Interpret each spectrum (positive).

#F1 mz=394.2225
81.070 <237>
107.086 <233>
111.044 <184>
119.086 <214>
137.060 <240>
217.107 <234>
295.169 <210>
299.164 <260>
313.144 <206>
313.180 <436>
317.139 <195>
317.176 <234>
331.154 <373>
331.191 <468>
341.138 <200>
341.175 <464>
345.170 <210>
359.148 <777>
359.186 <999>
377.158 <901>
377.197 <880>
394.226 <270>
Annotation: Likely formula C21H28O6 ([M+NH4]+, ion C21H32NO6+). Elutes at 7.1 min.
Peaks: 81.070: C6H9+; 107.086: C8H11+; 111.044: C6H7O2+; 119.086: C9H11+; 137.060: C8H9O2+; 217.107: C10H17O5+; 295.169: C20H23O2+; 299.164: C19H23O3+; 313.144: C19H21O4+; 313.180: C20H25O3+; 317.139: C18H21O5+; 317.176: C19H25O4+; 331.154: C19H23O5+; 331.191: C20H27O4+; 341.175: C21H25O4+; 345.170: C20H25O5+; 359.186: C21H27O5+; 377.197: C21H29O6+; 394.226: C21H32NO6+ precursor

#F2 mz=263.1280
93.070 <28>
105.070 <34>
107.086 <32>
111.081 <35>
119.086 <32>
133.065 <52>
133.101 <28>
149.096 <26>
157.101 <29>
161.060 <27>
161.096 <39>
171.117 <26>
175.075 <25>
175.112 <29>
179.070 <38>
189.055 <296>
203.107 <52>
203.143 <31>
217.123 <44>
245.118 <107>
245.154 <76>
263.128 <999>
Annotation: Composition C15H19O4+; not identified further. Elutes at 7.2 min.
Peaks: 93.070: C7H9+; 105.070: C8H9+; 107.086: C8H11+; 111.081: C7H11O+; 119.086: C9H11+; 133.065: C9H9O+; 149.096: C10H13O+; 157.101: C12H13+; 161.060: C10H9O2+; 161.096: C11H13O+; 171.117: C13H15+; 175.075: C11H11O2+; 175.112: C12H15O+; 179.070: C10H11O3+; 189.055: C11H9O3+; 203.107: C13H15O2+; 217.123: C14H17O2+; 245.118: C15H17O3+; 263.128: C15H19O4+ precursor

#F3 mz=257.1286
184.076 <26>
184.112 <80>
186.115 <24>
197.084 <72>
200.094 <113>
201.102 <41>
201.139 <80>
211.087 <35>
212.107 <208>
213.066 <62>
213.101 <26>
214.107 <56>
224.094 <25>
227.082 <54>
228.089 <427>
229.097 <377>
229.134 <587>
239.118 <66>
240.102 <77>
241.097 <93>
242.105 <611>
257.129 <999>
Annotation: Composition C15H17N2O2+; not identified further. Elutes at 7.2 min.
Peaks: 184.076: C12H10NO+; 184.112: C13H14N+; 197.084: C13H11NO+•; 200.094: C12H12N2O+•; 201.102: C12H13N2O+; 201.139: C13H17N2+; 211.087: C13H11N2O+; 212.107: C14H14NO+; 213.066: C12H9N2O2+; 227.082: C13H11N2O2+; 228.089: C13H12N2O2+•; 229.097: C13H13N2O2+; 229.134: C14H17N2O+; 239.118: C15H15N2O+; 240.102: C15H14NO2+; 241.097: C14H13N2O2+; 242.105: C14H14N2O2+•; 257.129: C15H17N2O2+ precursor

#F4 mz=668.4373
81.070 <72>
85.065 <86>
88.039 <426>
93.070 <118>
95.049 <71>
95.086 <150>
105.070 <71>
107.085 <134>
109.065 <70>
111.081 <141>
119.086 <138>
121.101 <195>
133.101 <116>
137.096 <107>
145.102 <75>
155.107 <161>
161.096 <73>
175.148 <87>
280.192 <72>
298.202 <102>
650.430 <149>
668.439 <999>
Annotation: Composition C36H62NO10+; not identified further. Elutes at 7.2 min.
Peaks: 81.070: C6H9+; 85.065: C5H9O+; 88.039: C3H6NO2+; 93.070: C7H9+; 95.049: C6H7O+; 95.086: C7H11+; 105.070: C8H9+; 107.085: C8H11+; 109.065: C7H9O+; 111.081: C7H11O+; 119.086: C9H11+; 137.096: C9H13O+; 155.107: C9H15O2+; 161.096: C11H13O+; 175.148: C13H19+; 280.192: C16H26NO3+; 298.202: C16H28NO4+; 668.439: C36H62NO10+ precursor

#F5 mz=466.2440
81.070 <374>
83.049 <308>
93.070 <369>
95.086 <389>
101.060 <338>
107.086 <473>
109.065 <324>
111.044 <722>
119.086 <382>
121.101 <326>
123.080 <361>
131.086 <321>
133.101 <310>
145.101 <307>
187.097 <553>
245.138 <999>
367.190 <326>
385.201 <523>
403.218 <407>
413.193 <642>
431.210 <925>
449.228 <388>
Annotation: Likely formula C24H32O8 ([M+NH4]+, ion C24H36NO8+). Elutes at 7.2 min.
Peaks: 81.070: C6H9+; 83.049: C5H7O+; 93.070: C7H9+; 95.086: C7H11+; 101.060: C5H9O2+; 107.086: C8H11+; 109.065: C7H9O+; 111.044: C6H7O2+; 119.086: C9H11+; 123.080: C8H11O+; 131.086: C10H11+; 187.097: C9H15O4+; 245.138: C12H21O5+; 367.190: C23H27O4+; 385.201: C23H29O5+

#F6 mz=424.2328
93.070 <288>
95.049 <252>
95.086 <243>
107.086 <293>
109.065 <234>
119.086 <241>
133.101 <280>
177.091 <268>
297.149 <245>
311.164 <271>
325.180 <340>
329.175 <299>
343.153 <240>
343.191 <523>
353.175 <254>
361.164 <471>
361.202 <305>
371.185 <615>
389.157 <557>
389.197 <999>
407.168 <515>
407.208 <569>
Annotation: Likely formula C22H30O7 ([M+NH4]+, ion C22H34NO7+). Elutes at 7.2 min.
Peaks: 93.070: C7H9+; 95.049: C6H7O+; 95.086: C7H11+; 107.086: C8H11+; 109.065: C7H9O+; 119.086: C9H11+; 177.091: C11H13O2+; 297.149: C19H21O3+; 311.164: C20H23O3+; 325.180: C21H25O3+; 329.175: C20H25O4+; 343.153: C20H23O5+; 343.191: C21H27O4+; 353.175: C22H25O4+; 361.164: C20H25O6+; 361.202: C21H29O5+; 371.185: C22H27O5+; 389.197: C22H29O6+; 407.208: C22H31O7+

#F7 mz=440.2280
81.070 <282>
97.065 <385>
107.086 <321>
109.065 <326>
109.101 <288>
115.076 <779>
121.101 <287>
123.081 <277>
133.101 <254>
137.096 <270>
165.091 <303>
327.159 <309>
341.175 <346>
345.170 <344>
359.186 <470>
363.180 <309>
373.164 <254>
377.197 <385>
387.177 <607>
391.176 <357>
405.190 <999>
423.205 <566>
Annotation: Likely formula C22H30O8 ([M+NH4]+, ion C22H34NO8+). Elutes at 7.2 min.
Peaks: 81.070: C6H9+; 97.065: C6H9O+; 107.086: C8H11+; 109.065: C7H9O+; 109.101: C8H13+; 115.076: C6H11O2+; 123.081: C8H11O+; 137.096: C9H13O+; 165.091: C10H13O2+; 327.159: C20H23O4+; 341.175: C21H25O4+; 345.170: C20H25O5+; 359.186: C21H27O5+; 363.180: C20H27O6+; 373.164: C21H25O6+; 377.197: C21H29O6+; 391.176: C21H27O7+; 405.190: C22H29O7+

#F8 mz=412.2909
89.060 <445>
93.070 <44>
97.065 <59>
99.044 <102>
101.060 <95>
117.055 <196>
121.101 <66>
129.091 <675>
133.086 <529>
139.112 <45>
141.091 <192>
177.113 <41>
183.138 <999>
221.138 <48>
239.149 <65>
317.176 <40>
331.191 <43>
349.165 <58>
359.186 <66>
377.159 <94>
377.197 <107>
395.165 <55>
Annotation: Likely formula C19H38O8 ([M+NH4]+, ion C19H42NO8+). Elutes at 7.2 min.
Peaks: 89.060: C4H9O2+; 93.070: C7H9+; 97.065: C6H9O+; 99.044: C5H7O2+; 101.060: C5H9O2+; 117.055: C5H9O3+; 129.091: C7H13O2+; 139.112: C9H15O+; 141.091: C8H13O2+; 177.113: C8H17O4+; 183.138: C11H19O2+; 221.138: C10H21O5+; 239.149: C10H23O6+

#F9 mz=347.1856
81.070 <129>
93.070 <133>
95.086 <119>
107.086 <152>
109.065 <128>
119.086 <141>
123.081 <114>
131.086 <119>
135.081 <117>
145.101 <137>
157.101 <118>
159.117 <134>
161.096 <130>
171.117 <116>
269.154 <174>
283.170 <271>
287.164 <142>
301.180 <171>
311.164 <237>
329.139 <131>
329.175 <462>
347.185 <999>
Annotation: Composition C20H27O5+; not identified further. Elutes at 7.2 min.
Peaks: 81.070: C6H9+; 93.070: C7H9+; 95.086: C7H11+; 107.086: C8H11+; 109.065: C7H9O+; 119.086: C9H11+; 123.081: C8H11O+; 131.086: C10H11+; 135.081: C9H11O+; 157.101: C12H13+; 159.117: C12H15+; 161.096: C11H13O+; 171.117: C13H15+; 269.154: C18H21O2+; 283.170: C19H23O2+; 287.164: C18H23O3+; 301.180: C19H25O3+; 311.164: C20H23O3+; 329.175: C20H25O4+; 347.185: C20H27O5+ precursor

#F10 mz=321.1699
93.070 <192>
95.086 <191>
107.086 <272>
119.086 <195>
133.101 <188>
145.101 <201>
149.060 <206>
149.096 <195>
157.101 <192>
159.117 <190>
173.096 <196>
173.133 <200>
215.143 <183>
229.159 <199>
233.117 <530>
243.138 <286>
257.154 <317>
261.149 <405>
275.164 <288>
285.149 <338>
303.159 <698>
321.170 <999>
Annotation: Composition C18H25O5+; not identified further. Elutes at 7.2 min.
Peaks: 93.070: C7H9+; 95.086: C7H11+; 107.086: C8H11+; 119.086: C9H11+; 149.060: C9H9O2+; 149.096: C10H13O+; 157.101: C12H13+; 159.117: C12H15+; 173.096: C12H13O+; 173.133: C13H17+; 215.143: C15H19O+; 229.159: C16H21O+; 233.117: C14H17O3+; 243.138: C16H19O2+; 257.154: C17H21O2+; 261.149: C16H21O3+; 275.164: C17H23O3+; 285.149: C18H21O3+; 303.159: C18H23O4+; 321.170: C18H25O5+ precursor

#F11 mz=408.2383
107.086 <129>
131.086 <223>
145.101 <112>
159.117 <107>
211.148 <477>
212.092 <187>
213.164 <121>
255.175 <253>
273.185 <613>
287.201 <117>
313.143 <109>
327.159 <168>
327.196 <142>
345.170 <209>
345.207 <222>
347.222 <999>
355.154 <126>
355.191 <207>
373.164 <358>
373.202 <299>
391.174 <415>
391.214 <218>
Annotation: Likely formula C22H30O6 ([M+NH4]+, ion C22H34NO6+). Elutes at 7.2 min.
Peaks: 107.086: C8H11+; 131.086: C10H11+; 159.117: C12H15+; 211.148: C16H19+; 212.092: C10H14NO4+; 213.164: C16H21+; 255.175: C18H23O+; 273.185: C18H25O2+; 287.201: C19H27O2+; 313.143: C19H21O4+; 327.159: C20H23O4+; 327.196: C21H27O3+; 345.170: C20H25O5+; 345.207: C21H29O4+; 347.222: C21H31O4+; 355.191: C22H27O4+; 373.202: C22H29O5+

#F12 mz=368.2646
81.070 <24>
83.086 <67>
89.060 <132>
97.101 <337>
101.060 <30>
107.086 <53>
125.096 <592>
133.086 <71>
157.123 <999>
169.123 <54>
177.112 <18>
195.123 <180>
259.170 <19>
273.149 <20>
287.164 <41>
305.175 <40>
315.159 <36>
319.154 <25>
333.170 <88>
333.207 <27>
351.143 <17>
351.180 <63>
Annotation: Likely formula C17H34O7 ([M+NH4]+, ion C17H38NO7+). Elutes at 7.2 min.
Peaks: 83.086: C6H11+; 89.060: C4H9O2+; 97.101: C7H13+; 107.086: C8H11+; 125.096: C8H13O+; 157.123: C9H17O2+; 169.123: C10H17O2+; 195.123: C8H19O5+

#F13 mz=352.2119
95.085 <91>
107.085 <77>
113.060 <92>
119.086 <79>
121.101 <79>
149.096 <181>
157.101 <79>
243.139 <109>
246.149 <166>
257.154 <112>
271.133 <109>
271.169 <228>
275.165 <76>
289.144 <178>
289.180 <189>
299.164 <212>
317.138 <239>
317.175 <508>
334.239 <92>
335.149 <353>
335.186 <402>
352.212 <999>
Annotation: Composition C19H30NO5+; not identified further. Elutes at 7.2 min.
Peaks: 95.085: C7H11+; 107.085: C8H11+; 113.060: C6H9O2+; 119.086: C9H11+; 149.096: C10H13O+; 157.101: C12H13+; 243.139: C16H19O2+; 246.149: C15H20NO2+; 257.154: C17H21O2+; 271.133: C17H19O3+; 271.169: C18H23O2+; 275.165: C17H23O3+; 289.144: C17H21O4+; 289.180: C18H25O3+; 299.164: C19H23O3+; 317.175: C19H25O4+; 335.186: C19H27O5+; 352.212: C19H30NO5+ precursor

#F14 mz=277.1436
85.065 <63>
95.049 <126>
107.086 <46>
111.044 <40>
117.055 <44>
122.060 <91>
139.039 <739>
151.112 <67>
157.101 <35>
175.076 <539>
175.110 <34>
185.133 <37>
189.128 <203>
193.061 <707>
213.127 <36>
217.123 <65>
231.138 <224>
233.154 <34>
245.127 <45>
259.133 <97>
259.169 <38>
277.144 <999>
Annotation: Composition C16H21O4+; not identified further. Elutes at 7.3 min.
Peaks: 85.065: C5H9O+; 95.049: C6H7O+; 107.086: C8H11+; 111.044: C6H7O2+; 117.055: C5H9O3+; 139.039: C7H7O3+; 151.112: C10H15O+; 157.101: C12H13+; 175.076: C11H11O2+; 185.133: C14H17+; 189.128: C13H17O+; 213.127: C15H17O+; 217.123: C14H17O2+; 231.138: C15H19O2+; 233.154: C15H21O2+; 259.133: C16H19O3+; 277.144: C16H21O4+ precursor

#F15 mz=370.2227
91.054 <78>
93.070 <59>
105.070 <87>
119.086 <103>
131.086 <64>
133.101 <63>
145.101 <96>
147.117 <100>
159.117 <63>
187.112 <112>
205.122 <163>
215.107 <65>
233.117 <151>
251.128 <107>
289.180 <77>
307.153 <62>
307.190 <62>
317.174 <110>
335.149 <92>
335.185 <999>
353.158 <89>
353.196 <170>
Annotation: Likely formula C19H28O6 ([M+NH4]+, ion C19H32NO6+). Elutes at 7.3 min.
Peaks: 91.054: C7H7+; 93.070: C7H9+; 105.070: C8H9+; 119.086: C9H11+; 131.086: C10H11+; 147.117: C11H15+; 159.117: C12H15+; 187.112: C13H15O+; 205.122: C13H17O2+; 251.128: C14H19O4+; 289.180: C18H25O3+; 307.190: C18H27O4+; 317.174: C19H25O4+; 335.185: C19H27O5+; 353.196: C19H29O6+

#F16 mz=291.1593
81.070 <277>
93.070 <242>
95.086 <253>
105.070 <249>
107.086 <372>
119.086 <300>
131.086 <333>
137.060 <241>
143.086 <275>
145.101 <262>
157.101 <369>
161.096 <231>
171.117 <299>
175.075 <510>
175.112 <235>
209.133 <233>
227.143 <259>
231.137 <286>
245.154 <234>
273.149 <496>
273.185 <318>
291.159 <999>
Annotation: Composition C17H23O4+; not identified further. Elutes at 7.3 min.
Peaks: 81.070: C6H9+; 93.070: C7H9+; 95.086: C7H11+; 105.070: C8H9+; 107.086: C8H11+; 119.086: C9H11+; 131.086: C10H11+; 137.060: C8H9O2+; 143.086: C11H11+; 157.101: C12H13+; 161.096: C11H13O+; 171.117: C13H15+; 175.075: C11H11O2+; 175.112: C12H15O+; 209.133: C16H17+; 227.143: C16H19O+; 245.154: C16H21O2+; 273.149: C17H21O3+; 291.159: C17H23O4+ precursor

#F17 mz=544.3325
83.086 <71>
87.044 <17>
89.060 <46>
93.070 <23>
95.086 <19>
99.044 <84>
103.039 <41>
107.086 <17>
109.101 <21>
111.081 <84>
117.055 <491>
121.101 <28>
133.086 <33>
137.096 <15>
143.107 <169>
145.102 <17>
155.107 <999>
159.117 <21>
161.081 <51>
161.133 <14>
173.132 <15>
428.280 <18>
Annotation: Likely formula C24H46O12 ([M+NH4]+, ion C24H50NO12+). Elutes at 7.3 min.
Peaks: 83.086: C6H11+; 89.060: C4H9O2+; 99.044: C5H7O2+; 103.039: C4H7O3+; 111.081: C7H11O+; 117.055: C5H9O3+; 143.107: C8H15O2+; 155.107: C9H15O2+; 161.081: C7H13O4+

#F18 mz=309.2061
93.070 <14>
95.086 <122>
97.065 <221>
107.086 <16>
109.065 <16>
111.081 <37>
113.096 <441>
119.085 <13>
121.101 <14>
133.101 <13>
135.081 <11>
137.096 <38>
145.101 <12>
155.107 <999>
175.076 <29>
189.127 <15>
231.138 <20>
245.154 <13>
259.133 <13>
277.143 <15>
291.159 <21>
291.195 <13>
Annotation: Composition C18H29O4+; not identified further. Likely class: Organooxygen compounds. Elutes at 7.3 min.
Peaks: 95.086: C7H11+; 97.065: C6H9O+; 113.096: C7H13O+; 155.107: C9H15O2+

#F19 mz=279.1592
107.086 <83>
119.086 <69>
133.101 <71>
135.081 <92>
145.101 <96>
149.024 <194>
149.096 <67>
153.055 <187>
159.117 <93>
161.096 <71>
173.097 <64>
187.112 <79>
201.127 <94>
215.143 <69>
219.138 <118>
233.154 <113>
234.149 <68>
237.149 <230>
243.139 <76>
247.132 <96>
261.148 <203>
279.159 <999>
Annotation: Likely formula C16H22O4 ([M+H]+, ion C16H23O4+). Elutes at 7.3 min.
Peaks: 107.086: C8H11+; 119.086: C9H11+; 135.081: C9H11O+; 149.024: C8H5O3+; 149.096: C10H13O+; 153.055: C8H9O3+; 159.117: C12H15+; 161.096: C11H13O+; 173.097: C12H13O+; 187.112: C13H15O+; 201.127: C14H17O+; 215.143: C15H19O+; 219.138: C14H19O2+; 233.154: C15H21O2+; 237.149: C14H21O3+; 243.139: C16H19O2+; 247.132: C15H19O3+; 261.148: C16H21O3+; 279.159: C16H23O4+ precursor

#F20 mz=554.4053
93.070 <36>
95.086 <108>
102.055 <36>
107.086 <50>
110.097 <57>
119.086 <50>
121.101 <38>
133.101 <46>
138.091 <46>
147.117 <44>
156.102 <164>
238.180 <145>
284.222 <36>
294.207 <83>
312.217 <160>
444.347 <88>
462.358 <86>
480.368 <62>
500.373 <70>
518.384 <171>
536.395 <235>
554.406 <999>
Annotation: Likely formula C31H55NO7 ([M+H]+, ion C31H56NO7+). Elutes at 7.3 min.
Peaks: 93.070: C7H9+; 95.086: C7H11+; 102.055: C4H8NO2+; 107.086: C8H11+; 110.097: C7H12N+; 119.086: C9H11+; 138.091: C8H12NO+; 147.117: C11H15+; 156.102: C8H14NO2+; 238.180: C14H24NO2+; 284.222: C16H30NO3+; 294.207: C17H28NO3+; 312.217: C17H30NO4+; 444.347: C28H46NO3+; 462.358: C28H48NO4+; 480.368: C28H50NO5+; 500.373: C31H50NO4+; 518.384: C31H52NO5+; 536.395: C31H54NO6+; 554.406: C31H56NO7+ precursor

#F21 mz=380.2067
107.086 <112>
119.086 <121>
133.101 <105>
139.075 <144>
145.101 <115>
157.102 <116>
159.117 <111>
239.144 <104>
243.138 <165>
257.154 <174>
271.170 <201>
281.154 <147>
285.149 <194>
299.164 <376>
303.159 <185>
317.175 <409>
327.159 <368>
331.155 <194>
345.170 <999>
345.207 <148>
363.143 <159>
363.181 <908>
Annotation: Likely formula C20H26O6 ([M+NH4]+, ion C20H30NO6+). Elutes at 7.4 min.
Peaks: 107.086: C8H11+; 119.086: C9H11+; 139.075: C8H11O2+; 157.102: C12H13+; 159.117: C12H15+; 239.144: C17H19O+; 243.138: C16H19O2+; 257.154: C17H21O2+; 271.170: C18H23O2+; 281.154: C19H21O2+; 285.149: C18H21O3+; 299.164: C19H23O3+; 303.159: C18H23O4+; 317.175: C19H25O4+; 327.159: C20H23O4+; 331.155: C19H23O5+; 345.170: C20H25O5+; 363.181: C20H27O6+

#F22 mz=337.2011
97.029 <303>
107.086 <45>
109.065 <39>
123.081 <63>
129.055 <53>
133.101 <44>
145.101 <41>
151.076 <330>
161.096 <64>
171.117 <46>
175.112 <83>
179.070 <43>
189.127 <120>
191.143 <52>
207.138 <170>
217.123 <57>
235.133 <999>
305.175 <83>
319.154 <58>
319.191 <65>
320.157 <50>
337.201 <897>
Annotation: Likely formula C19H28O5 ([M+H]+, ion C19H29O5+). Elutes at 7.4 min.
Peaks: 97.029: C5H5O2+; 107.086: C8H11+; 123.081: C8H11O+; 129.055: C6H9O3+; 151.076: C9H11O2+; 161.096: C11H13O+; 171.117: C13H15+; 175.112: C12H15O+; 179.070: C10H11O3+; 189.127: C13H17O+; 191.143: C13H19O+; 207.138: C13H19O2+; 217.123: C14H17O2+; 235.133: C14H19O3+; 305.175: C18H25O4+; 319.191: C19H27O4+; 337.201: C19H29O5+ precursor

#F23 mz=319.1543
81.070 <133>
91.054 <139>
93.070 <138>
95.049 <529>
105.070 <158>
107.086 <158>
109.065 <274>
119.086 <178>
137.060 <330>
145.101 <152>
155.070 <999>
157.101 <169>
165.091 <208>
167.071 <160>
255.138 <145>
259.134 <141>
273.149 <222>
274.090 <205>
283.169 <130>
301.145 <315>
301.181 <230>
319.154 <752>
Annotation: Composition C18H23O5+; not identified further. Elutes at 7.4 min.
Peaks: 81.070: C6H9+; 91.054: C7H7+; 93.070: C7H9+; 95.049: C6H7O+; 105.070: C8H9+; 107.086: C8H11+; 109.065: C7H9O+; 119.086: C9H11+; 137.060: C8H9O2+; 155.070: C8H11O3+; 157.101: C12H13+; 165.091: C10H13O2+; 167.071: C9H11O3+; 255.138: C17H19O2+; 259.134: C16H19O3+; 273.149: C17H21O3+; 319.154: C18H23O5+ precursor

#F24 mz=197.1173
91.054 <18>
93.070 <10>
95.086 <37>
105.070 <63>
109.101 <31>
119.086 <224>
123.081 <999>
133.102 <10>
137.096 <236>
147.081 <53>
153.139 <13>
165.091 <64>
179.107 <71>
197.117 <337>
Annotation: Composition C11H17O3+; not identified further. Elutes at 7.4 min.
Peaks: 105.070: C8H9+; 119.086: C9H11+; 123.081: C8H11O+; 137.096: C9H13O+; 147.081: C10H11O+; 165.091: C10H13O2+; 179.107: C11H15O2+; 197.117: C11H17O3+ precursor

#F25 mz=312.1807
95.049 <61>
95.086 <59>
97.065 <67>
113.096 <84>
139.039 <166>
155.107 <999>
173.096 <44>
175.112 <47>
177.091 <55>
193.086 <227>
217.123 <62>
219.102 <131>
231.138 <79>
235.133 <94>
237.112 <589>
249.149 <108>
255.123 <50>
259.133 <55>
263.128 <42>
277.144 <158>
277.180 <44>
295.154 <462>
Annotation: Likely formula C16H22O5 ([M+NH4]+, ion C16H26NO5+). Elutes at 7.4 min.
Peaks: 95.049: C6H7O+; 95.086: C7H11+; 97.065: C6H9O+; 113.096: C7H13O+; 139.039: C7H7O3+; 155.107: C9H15O2+; 175.112: C12H15O+; 177.091: C11H13O2+; 193.086: C11H13O3+; 217.123: C14H17O2+; 219.102: C13H15O3+; 231.138: C15H19O2+; 235.133: C14H19O3+; 237.112: C13H17O4+; 249.149: C15H21O3+; 255.123: C13H19O5+; 259.133: C16H19O3+; 263.128: C15H19O4+; 277.144: C16H21O4+; 295.154: C16H23O5+

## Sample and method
Source given for the study: Ocean Environmental Samples
MS platform: Q Exactive
Run details: method: Q Exactive
Dataset: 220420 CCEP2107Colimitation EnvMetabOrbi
Tags: Ocean
Accession: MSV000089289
